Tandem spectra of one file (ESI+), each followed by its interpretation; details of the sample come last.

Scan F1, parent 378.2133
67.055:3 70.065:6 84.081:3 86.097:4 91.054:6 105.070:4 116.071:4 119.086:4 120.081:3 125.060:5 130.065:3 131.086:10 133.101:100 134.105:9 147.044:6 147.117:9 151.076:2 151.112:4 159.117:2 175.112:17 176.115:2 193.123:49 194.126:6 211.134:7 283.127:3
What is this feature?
Likely formula C17H28O8 ([M+NH4]+, ion C17H32NO8+). Confidence 0.93. RT = 141 s.
Assigned peaks: 211.134 C12H19O3+; 193.123 C12H17O2+; 175.112 C12H15O+; 147.117 C11H15+; 147.044 C9H7O2+; 133.101 C10H13+; 131.086 C10H11+; 125.060 C7H9O2+; 91.054 C7H7+

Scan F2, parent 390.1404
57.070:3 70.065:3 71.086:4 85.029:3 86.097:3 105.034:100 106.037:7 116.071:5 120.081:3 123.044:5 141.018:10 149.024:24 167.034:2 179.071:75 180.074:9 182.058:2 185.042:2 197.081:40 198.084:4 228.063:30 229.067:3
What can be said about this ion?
Likely formula C16H20O10 ([M+NH4]+, ion C16H24NO10+). Confidence 0.95. RT = 144 s.
Chance of each structure for C16H20O10 [M+NH4]+: 18% O=C(OCC(O)COC1OC(C(=O)O)C(O)C(O)C1O)c1ccccc1; 12% O=C(OCC(CO)OC1OC(C(=O)O)C(O)C(O)C1O)c1ccccc1 (in silico); 70% other
Assigned peaks: 228.063 C10H12O6+•; 197.081 C10H13O4+; 179.071 C10H11O3+; 149.024 C8H5O3+; 141.018 C6H5O4+; 123.044 C7H7O2+; 105.034 C7H5O+

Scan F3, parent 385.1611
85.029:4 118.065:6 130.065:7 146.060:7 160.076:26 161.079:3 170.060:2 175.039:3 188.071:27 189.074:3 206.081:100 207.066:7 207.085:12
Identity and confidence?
Likely formula C17H21NO8 ([M+NH4]+, ion C17H25N2O8+). Confidence 0.99. RT = 145 s.
Chance of each structure for C17H21NO8 [M+NH4]+: 12% O=C(O)C(Cc1c[nH]c2ccccc12)OC1OC(CO)C(O)C(O)C1O (in silico); 88% other
Assigned peaks: 207.066 C11H11O4+; 206.081 C11H12NO3+; 188.071 C11H10NO2+; 160.076 C10H10NO+; 146.060 C9H8NO+; 130.065 C9H8N+; 118.065 C8H8N+

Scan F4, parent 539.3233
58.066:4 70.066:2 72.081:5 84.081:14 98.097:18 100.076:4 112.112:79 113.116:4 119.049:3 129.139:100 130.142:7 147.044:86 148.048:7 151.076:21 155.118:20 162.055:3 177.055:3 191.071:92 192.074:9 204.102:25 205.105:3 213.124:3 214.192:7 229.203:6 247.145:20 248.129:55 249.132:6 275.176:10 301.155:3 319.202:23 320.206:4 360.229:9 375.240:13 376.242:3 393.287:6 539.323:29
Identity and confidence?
Likely formula C30H42N4O5 ([M+H]+, ion C30H43N4O5+). Confidence 0.97. RT = 147 s.
Chance of each structure for C30H42N4O5 [M+H]+: 13% COc1ccc(C=CC(=O)N2CCCCNCCCNC(c3ccc(O)cc3)CC(=O)NCCC2)cc1OC (in silico); 87% other
Assigned peaks: 539.323 C30H43N4O5+ precursor; 393.287 C21H37N4O3+; 375.240 C20H31N4O3+; 360.229 C20H30N3O3+; 319.202 C18H27N2O3+; 275.176 C16H23N2O2+; 248.129 C14H18NO3+; 247.145 C14H19N2O2+; 229.203 C11H25N4O+; 214.192 C11H24N3O+; 204.102 C12H14NO2+; 191.071 C11H11O3+; 155.118 C8H15N2O+; 151.076 C9H11O2+; 147.044 C9H7O2+; 129.139 C7H17N2+; 112.112 C7H14N+; 100.076 C5H10NO+; 98.097 C6H12N+; 84.081 C5H10N+; 72.081 C4H10N+; 58.066 C3H8N+

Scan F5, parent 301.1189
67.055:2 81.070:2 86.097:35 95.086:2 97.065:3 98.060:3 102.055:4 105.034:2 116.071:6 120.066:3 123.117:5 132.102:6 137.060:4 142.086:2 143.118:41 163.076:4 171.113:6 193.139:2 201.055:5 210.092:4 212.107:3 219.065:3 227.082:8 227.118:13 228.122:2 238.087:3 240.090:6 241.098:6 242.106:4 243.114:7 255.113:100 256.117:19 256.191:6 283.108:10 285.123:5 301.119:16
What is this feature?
Likely formula C16H16N2O4 ([M+H]+, ion C16H17N2O4+). Confidence 0.88. RT = 150 s.
Assigned peaks: 301.119 C16H17N2O4+ precursor; 283.108 C16H15N2O3+; 255.113 C15H15N2O2+; 243.114 C14H15N2O2+; 241.098 C14H13N2O2+; 227.118 C14H15N2O+; 227.082 C13H11N2O2+; 201.055 C12H9O3+; 116.071 C5H10NO2+

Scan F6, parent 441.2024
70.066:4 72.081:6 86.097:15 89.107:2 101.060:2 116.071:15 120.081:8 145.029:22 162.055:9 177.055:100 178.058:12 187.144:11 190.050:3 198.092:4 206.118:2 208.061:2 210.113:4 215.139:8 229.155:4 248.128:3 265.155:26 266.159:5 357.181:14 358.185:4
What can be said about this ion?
Diferuloyl putrescine, COc1cc(C=CC(=O)NCCCCNC(=O)C=Cc2ccc(O)c(OC)c2)ccc1O; C24H28N2O6, [M+H]+. No standard was run. Confidence 0.91. RT = 151 s.
Chance of each structure for C24H28N2O6 [M+H]+: 91% Diferuloyl putrescine, COc1cc(C=CC(=O)NCCCCNC(=O)C=Cc2ccc(O)c(OC)c2)ccc1O; 9% other
Assigned peaks: 357.181 C20H25N2O4+; 265.155 C14H21N2O3+ (piece *NCCCCNC(=O)C=Cc1ccc(O)c(OC)c1); 229.155 C11H21N2O3+; 215.139 C10H19N2O3+; 210.113 C11H16NO3+; 198.092 C13H12NO+; 187.144 C9H19N2O2+; 177.055 C10H9O3+ feruloyl acylium; 162.055 C9H8NO2+; 145.029 C9H5O2+; 120.081 C8H10N+; 116.071 C5H10NO2+; 86.097 C5H12N+; 72.081 C4H10N+; 70.066 C4H8N+

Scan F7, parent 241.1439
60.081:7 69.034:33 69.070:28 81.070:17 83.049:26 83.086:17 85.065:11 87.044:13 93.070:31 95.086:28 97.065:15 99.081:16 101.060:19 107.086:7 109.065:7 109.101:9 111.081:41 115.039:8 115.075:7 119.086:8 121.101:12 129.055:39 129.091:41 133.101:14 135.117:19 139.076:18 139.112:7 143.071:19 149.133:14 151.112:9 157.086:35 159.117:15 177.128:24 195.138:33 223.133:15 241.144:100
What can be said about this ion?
Composition C13H21O4+; not identified further. Confidence 1.00. RT = 152 s.
Assigned peaks: 241.144 C13H21O4+ precursor; 223.133 C13H19O3+; 195.138 C12H19O2+; 177.128 C12H17O+; 159.117 C12H15+; 157.086 C8H13O3+; 151.112 C10H15O+; 149.133 C11H17+; 143.071 C7H11O3+; 139.112 C9H15O+; 139.076 C8H11O2+; 135.117 C10H15+; 133.101 C10H13+; 129.091 C7H13O2+; 129.055 C6H9O3+; 121.101 C9H13+; 119.086 C9H11+; 115.075 C6H11O2+; 115.039 C5H7O3+; 111.081 C7H11O+; 109.101 C8H13+; 109.065 C7H9O+; 107.086 C8H11+; 101.060 C5H9O2+; 99.081 C6H11O+; 97.065 C6H9O+; 95.086 C7H11+; 93.070 C7H9+; 87.044 C4H7O2+; 85.065 C5H9O+; 83.086 C6H11+; 83.049 C5H7O+; 81.070 C6H9+; 69.070 C5H9+; 69.034 C4H5O+

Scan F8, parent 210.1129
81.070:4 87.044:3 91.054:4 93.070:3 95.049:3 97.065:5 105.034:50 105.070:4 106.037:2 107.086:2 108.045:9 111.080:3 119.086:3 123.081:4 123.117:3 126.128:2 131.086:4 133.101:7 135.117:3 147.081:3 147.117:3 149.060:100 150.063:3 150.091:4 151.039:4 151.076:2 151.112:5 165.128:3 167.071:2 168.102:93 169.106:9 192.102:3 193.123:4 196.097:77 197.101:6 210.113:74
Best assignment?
Likely formula C11H15NO3 ([M+H]+, ion C11H16NO3+). Confidence 0.89. RT = 153 s.
Assigned peaks: 210.113 C11H16NO3+ precursor; 196.097 C10H14NO3+; 168.102 C9H14NO2+; 151.112 C10H15O+; 151.039 C8H7O3+; 149.060 C9H9O2+; 133.101 C10H13+; 131.086 C10H11+; 108.045 C6H6NO+; 105.070 C8H9+; 105.034 C7H5O+; 97.065 C6H9O+

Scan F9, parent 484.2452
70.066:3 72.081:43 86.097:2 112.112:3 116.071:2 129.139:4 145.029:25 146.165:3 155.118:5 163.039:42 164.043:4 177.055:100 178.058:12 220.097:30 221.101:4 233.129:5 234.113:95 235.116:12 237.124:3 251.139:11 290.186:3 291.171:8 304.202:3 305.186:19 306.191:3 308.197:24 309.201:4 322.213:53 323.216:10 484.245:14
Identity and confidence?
Composition C26H34N3O6+; not identified further. Confidence 1.00. RT = 154 s.
Assigned peaks: 484.245 C26H34N3O6+ precursor; 322.213 C17H28N3O3+; 308.197 C16H26N3O3+; 305.186 C17H25N2O3+; 291.171 C16H23N2O3+; 251.139 C13H19N2O3+; 234.113 C13H16NO3+; 233.129 C13H17N2O2+; 220.097 C12H14NO3+; 177.055 C10H9O3+; 163.039 C9H7O3+; 155.118 C8H15N2O+; 145.029 C9H5O2+; 129.139 C7H17N2+; 72.081 C4H10N+

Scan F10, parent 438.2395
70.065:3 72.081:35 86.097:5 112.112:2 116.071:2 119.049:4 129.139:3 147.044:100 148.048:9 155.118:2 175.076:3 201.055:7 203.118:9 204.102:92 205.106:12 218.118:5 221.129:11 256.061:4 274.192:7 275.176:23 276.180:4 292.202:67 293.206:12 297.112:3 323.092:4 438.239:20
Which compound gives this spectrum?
Tentative: Dicoumaroyl Spermidine (C25H31N3O4, [M+H]+), O=C(C=Cc1ccc(O)cc1)NCCCCNCCCNC(=O)C=Cc1ccc(O)cc1, or a close isomer. RT = 156 s.
Assigned peaks: 438.239 C25H32N3O4+ precursor; 292.202 C16H26N3O2+; 275.176 C16H23N2O2+; 274.192 C16H24N3O+; 221.129 C12H17N2O2+; 204.102 C12H14NO2+; 203.118 C12H15N2O+; 147.044 C9H7O2+; 129.139 C7H17N2+; 119.049 C8H7O+; 72.081 C4H10N+

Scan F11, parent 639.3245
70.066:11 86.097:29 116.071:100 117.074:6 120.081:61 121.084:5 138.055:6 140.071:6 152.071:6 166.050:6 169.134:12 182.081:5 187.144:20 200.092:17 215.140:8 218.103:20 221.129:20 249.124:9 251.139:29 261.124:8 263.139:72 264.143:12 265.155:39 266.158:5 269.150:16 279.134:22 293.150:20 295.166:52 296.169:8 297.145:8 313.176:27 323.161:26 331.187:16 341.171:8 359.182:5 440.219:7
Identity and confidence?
Likely formula C30H46N4O11 ([M+H]+, ion C30H47N4O11+). Confidence 0.96. RT = 158 s.
Chance of each structure for C30H46N4O11 [M+H]+: 18% CC(C)CC(NC(=O)C(NCC(=O)C(O)C(O)C(O)CO)C(C)O)C(=O)NC(Cc1ccccc1)C(=O)N1CCCC1C(=O)O (in silico); 82% other
Assigned peaks: 359.182 C16H27N2O7+; 341.171 C16H25N2O6+; 331.187 C15H27N2O6+; 323.161 C16H23N2O5+; 313.176 C15H25N2O5+; 297.145 C14H21N2O5+; 295.166 C15H23N2O4+; 293.150 C15H21N2O4+; 279.134 C14H19N2O4+; 269.150 C13H21N2O4+; 265.155 C14H21N2O3+; 263.139 C14H19N2O3+; 261.124 C14H17N2O3+; 251.139 C13H19N2O3+; 249.124 C13H17N2O3+; 221.129 C12H17N2O2+; 218.103 C9H16NO5+; 215.140 C10H19N2O3+; 200.092 C9H14NO4+; 187.144 C9H19N2O2+; 182.081 C9H12NO3+; 169.134 C9H17N2O+; 166.050 C8H8NO3+; 152.071 C8H10NO2+; 140.071 C7H10NO2+; 138.055 C7H8NO2+; 120.081 C8H10N+; 116.071 C5H10NO2+; 86.097 C5H12N+; 70.066 C4H8N+

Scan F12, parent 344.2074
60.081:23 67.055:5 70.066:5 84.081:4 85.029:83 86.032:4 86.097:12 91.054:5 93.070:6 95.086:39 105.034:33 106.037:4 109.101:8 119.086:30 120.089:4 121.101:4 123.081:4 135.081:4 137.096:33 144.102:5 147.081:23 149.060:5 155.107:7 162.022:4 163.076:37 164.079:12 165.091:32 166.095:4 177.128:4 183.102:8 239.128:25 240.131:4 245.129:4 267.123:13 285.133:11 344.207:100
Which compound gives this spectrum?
Fragments are those of a acylcarnitine. Mass fits CAR 10:2;O2, C17H29NO6, as [M+H]+. The places of the oxygens and of any double bond are not determined. RT = 159 s.
Assigned peaks: 344.207 C17H30NO6+ precursor; 285.133 C14H21O6+; 267.123 C14H19O5+; 239.128 C13H19O4+; 183.102 C10H15O3+; 177.128 C12H17O+; 165.091 C10H13O2+; 163.076 C10H11O2+; 155.107 C9H15O2+; 149.060 C9H9O2+; 147.081 C10H11O+; 144.102 C7H14NO2+; 137.096 C9H13O+; 135.081 C9H11O+; 123.081 C8H11O+; 121.101 C9H13+; 119.086 C9H11+; 109.101 C8H13+; 105.034 C7H5O+; 95.086 C7H11+; 93.070 C7H9+; 91.054 C7H7+; 86.097 C5H12N+; 85.029 C4H5O2+; 84.081 C5H10N+; 70.066 C4H8N+; 67.055 C5H7+; 60.081 C3H10N+

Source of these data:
Organism: Mus musculus
Instrument: Q Exactive
Material: feces
Method: C18 positive mode DDA Q Exactive
Data set: Maternal Infant Mouse Antibiotics
Repository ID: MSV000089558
